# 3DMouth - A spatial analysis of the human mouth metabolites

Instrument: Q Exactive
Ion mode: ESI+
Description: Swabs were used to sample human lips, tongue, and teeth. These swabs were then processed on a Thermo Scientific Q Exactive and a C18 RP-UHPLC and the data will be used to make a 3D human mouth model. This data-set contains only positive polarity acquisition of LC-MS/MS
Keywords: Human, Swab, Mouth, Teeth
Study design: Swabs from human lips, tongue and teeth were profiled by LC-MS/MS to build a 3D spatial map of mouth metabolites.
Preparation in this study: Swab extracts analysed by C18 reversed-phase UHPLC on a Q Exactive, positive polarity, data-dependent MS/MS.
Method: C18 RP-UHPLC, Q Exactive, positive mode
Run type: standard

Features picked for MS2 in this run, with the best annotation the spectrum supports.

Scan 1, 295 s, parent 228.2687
116.144: 23 [C7H18N+], 117.147: 2, 228.268: 100 [precursor]
Assignment: Ion formula C15H34N+; adduct and structure open.

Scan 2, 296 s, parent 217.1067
83.050: 15 [C5H7O+], 83.087: 4, 85.066: 4, 89.060: 8 [C4H9O2+], 101.060: 12 [C5H9O2+], 111.044: 53 [C6H7O2+], 112.049: 4, 127.077: 5 [C7H11O2+], 129.055: 23 [C6H9O3+], 155.070: 100 [C8H11O3+], 156.074: 10, 172.133: 6, 173.081: 64 [C8H13O4+], 174.084: 7, 199.096: 8 [C10H15O4+], 217.107: 75 [precursor]
Assignment: Ion formula C10H17O5+; adduct and structure open.

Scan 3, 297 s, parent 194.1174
89.060: 4, 107.049: 5 [C7H7O+], 109.960: 2, 135.044: 58 [C8H7O2+], 136.048: 6, 170.973: 3, 194.118: 100 [precursor]
Assignment: Ion formula C11H16NO2+; adduct and structure open.

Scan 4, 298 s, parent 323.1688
101.061: 4, 111.044: 27 [C6H7O2+], 129.056: 5 [C6H9O3+], 155.070: 57 [C8H11O3+], 156.075: 4, 173.081: 62 [C8H13O4+], 174.087: 9, 199.098: 7, 217.107: 100 [C10H17O5+], 218.110: 16, 261.136: 5 [C12H21O6+]
Assignment: Ion formula C14H27O8+; adduct and structure open.

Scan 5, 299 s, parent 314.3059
103.077: 3 [C5H11O2+], 128.145: 2 [C8H18N+], 139.088: 5, 184.209: 3, 198.225: 2, 268.300: 46 [C18H38N+], 269.303: 11, 314.305: 100 [precursor]
Assignment: C19H40NO2+; most likely C19H39NO2 as [M+H]+. No structure assigned.

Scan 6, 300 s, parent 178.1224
88.023: 2, 91.055: 16 [C7H7+], 119.049: 49 [C8H7O+], 120.053: 6, 121.066: 2 [C8H9O+], 132.103: 2, 155.975: 3, 172.953: 3, 174.987: 2, 178.123: 100 [precursor]
Assignment: Ion formula C11H16NO+; adduct and structure open.

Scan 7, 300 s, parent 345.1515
84.961: 2, 111.045: 2 [C6H7O2+], 151.088: 3, 155.072: 10 [C8H11O3+], 173.083: 9 [C8H13O4+], 232.932: 7, 250.941: 6, 328.992: 2, 345.152: 100 [precursor]
Assignment: Ion formula C14H26NaO8+; adduct and structure open. Another ion of the same compound would help confirm this.

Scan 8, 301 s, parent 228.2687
116.144: 23 [C7H18N+], 117.147: 2, 228.269: 100 [precursor]
Assignment: Ion formula C15H34N+; adduct and structure open.

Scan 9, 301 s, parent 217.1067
83.050: 15 [C5H7O+], 83.086: 5 [C6H11+], 89.061: 8 [C4H9O2+], 101.060: 11 [C5H9O2+], 111.044: 48 [C6H7O2+], 112.049: 4, 127.077: 6 [C7H11O2+], 129.055: 22 [C6H9O3+], 155.070: 100 [C8H11O3+], 156.074: 11, 172.133: 6, 173.081: 66 [C8H13O4+], 174.084: 7, 199.097: 7 [C10H15O4+], 217.106: 73 [precursor]
Assignment: Ion formula C10H17O5+; adduct and structure open.

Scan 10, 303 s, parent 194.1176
89.060: 5, 107.049: 4 [C7H7O+], 109.960: 2, 113.965: 2, 135.044: 57 [C8H7O2+], 136.047: 5, 194.117: 100 [precursor]
Assignment: Ion formula C11H16NO2+; adduct and structure open.

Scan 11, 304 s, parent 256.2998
140.068: 1, 144.175: 16 [C9H22N+], 145.178: 2, 186.222: 1, 232.928: 1, 256.300: 100 [precursor]
Assignment: Ion formula C17H38N+; adduct and structure open.

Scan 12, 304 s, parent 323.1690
89.061: 6 [C4H9O2+], 111.046: 31 [C6H7O2+], 129.056: 5 [C6H9O3+], 155.072: 54 [C8H11O3+], 173.081: 66 [C8H13O4+], 174.086: 4, 199.100: 9, 217.107: 100 [C10H17O5+], 218.110: 17, 261.136: 7 [C12H21O6+]
Assignment: Ion formula C14H27O8+; adduct and structure open.

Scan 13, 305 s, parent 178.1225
88.022: 3, 91.055: 13 [C7H7+], 95.087: 2 [C7H11+], 119.049: 45 [C8H7O+], 120.053: 5, 121.066: 2 [C8H9O+], 155.975: 4, 172.955: 3, 174.987: 2, 178.123: 100 [precursor]
Assignment: Ion formula C11H16NO+; adduct and structure open.

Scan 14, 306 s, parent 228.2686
116.144: 22 [C7H18N+], 117.147: 2, 228.268: 100 [precursor]
Assignment: Ion formula C15H34N+; adduct and structure open.

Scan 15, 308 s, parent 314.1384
268.097: 100 [C16H14NO3+], 269.100: 22, 286.107: 21 [C16H16NO4+], 287.110: 5
Assignment: Coumarin 314, CCOC(=O)c1cc2cc3c4c(c2oc1=O)CCCN4CCC3; C18H19NO4, [M+H]+. No standard was run.
Possible structures for C18H19NO4 [M+H]+ (probability): 94% Coumarin 314, CCOC(=O)c1cc2cc3c4c(c2oc1=O)CCCN4CCC3; 6% none of these

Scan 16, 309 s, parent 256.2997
144.175: 14 [C9H22N+], 145.178: 2, 186.222: 1 [C12H28N+], 256.300: 100 [precursor]
Assignment: Ion formula C17H38N+; adduct and structure open. Likely class: Organonitrogen compounds.

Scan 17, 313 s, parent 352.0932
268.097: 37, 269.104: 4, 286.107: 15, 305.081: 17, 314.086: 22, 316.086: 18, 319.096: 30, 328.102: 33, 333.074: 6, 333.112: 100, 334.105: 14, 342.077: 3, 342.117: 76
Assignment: No annotation.

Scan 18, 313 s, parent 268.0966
184.112: 4 [C13H14N+], 185.115: 1, 186.221: 1, 212.107: 12 [C14H14NO+], 213.110: 2, 240.102: 1 [C15H14NO2+], 268.097: 100 [precursor]
Assignment: Ion formula C16H14NO3+; adduct and structure open. Likely class: Coumarins and derivatives.
Possible structures for C16H15NO4 [M+H-H2O]+ (probability): 30% Coumarin 343, O=C(O)c1cc2cc3c4c(c2oc1=O)CCCN4CCC3; 70% none of these

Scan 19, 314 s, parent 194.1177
89.060: 3, 107.049: 4 [C7H7O+], 109.959: 3, 135.044: 56 [C8H7O2+], 136.047: 5, 138.033: 3, 146.998: 2, 147.038: 11, 156.046: 2, 159.051: 2, 194.118: 100 [precursor]
Assignment: Ion formula C11H16NO2+; adduct and structure open.

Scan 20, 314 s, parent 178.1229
88.023: 2, 91.055: 15 [C7H7+], 119.049: 49 [C8H7O+], 120.053: 4, 121.066: 2, 132.104: 2, 155.977: 3, 172.955: 2, 174.987: 2, 178.123: 100 [precursor]
Assignment: Ion formula C11H16NO+; adduct and structure open.

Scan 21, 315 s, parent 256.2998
140.068: 1, 144.175: 14 [C9H22N+], 145.178: 1, 186.222: 1 [C12H28N+], 256.300: 100 [precursor]
Assignment: Ion formula C17H38N+; adduct and structure open. Likely class: Organonitrogen compounds.

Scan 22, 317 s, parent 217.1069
83.050: 15 [C5H7O+], 83.087: 4 [C6H11+], 85.065: 4 [C5H9O+], 87.046: 4 [C4H7O2+], 89.025: 4, 89.060: 9 [C4H9O2+], 101.060: 14 [C5H9O2+], 111.044: 53 [C6H7O2+], 112.049: 4, 127.076: 5 [C7H11O2+], 129.055: 20 [C6H9O3+], 155.070: 100 [C8H11O3+], 156.074: 11, 172.133: 5, 173.081: 67 [C8H13O4+], 174.087: 8, 199.100: 7, 217.107: 76 [precursor]
Assignment: Ion formula C10H17O5+; adduct and structure open.
